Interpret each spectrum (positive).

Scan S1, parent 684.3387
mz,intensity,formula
70.0661,999,C4H8N+
120.0813,565,C8H10N+
146.0603,440,C9H8NO+
356.1974,368,C20H26N3O3+
86.0973,265,C5H12N+
172.1125,222,C12H14N+
684.3431,204,C38H46N5O7+ (precursor)
183.1503,122,C10H19N2O+
293.1303,120,C18H17N2O2+
137.0717,102,C7H9N2O+
118.0658,95,C8H8N+
98.0610,91,C5H8NO+
243.1136,86,C14H15N2O2+
474.2061,80,C27H28N3O5+
217.1340,69,C13H17N2O+
125.0717,59,C6H9N2O+
571.2591,58,C32H35N4O6+
136.0763,57,C8H10NO+
Interpretation: Likely formula C38H45N5O7 ([M+H]+, ion C38H46N5O7+).

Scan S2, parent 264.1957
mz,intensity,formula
130.0867,999,C6H12NO2+
93.0706,676,C7H9+
107.0862,518,C8H11+
84.0816,333,C5H10N+
135.1169,82,C10H15+
91.0552,75,C7H7+
79.0553,62,C6H7+
96.8620,36,
264.1968,30,C16H26NO2+ (precursor)
105.0709,28,
128.0707,25,
81.0709,22,
Interpretation: The ion is C16H26NO2+.

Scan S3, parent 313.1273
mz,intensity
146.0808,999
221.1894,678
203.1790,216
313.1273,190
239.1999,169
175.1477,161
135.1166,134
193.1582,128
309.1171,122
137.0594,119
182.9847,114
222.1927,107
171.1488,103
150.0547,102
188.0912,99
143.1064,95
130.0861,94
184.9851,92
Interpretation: Unknown.

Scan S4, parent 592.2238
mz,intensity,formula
85.0294,999,C4H5O2+
127.0394,973,C6H7O3+
96.8605,713,
105.0191,579,C3H5O4+
231.0515,501,C9H11O7+
159.0299,393,C6H7O5+
109.0296,326,C6H5O2+
189.0917,318,C12H13O2+
145.0502,307,C6H9O4+
97.0295,279,C5H5O2+
87.0089,276,C3H3O3+
231.1023,205,C14H15O3+
99.0450,182,C5H7O2+
81.0344,167,C5H5O+
69.0350,156,
273.1129,134,C16H17O4+
181.0996,129,
287.1775,119,
Interpretation: Likely formula C25H34O15 ([M+NH4]+, ion C25H38NO15+).

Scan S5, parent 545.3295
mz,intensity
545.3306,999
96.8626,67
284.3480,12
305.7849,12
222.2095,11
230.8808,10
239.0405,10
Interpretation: Not annotated.
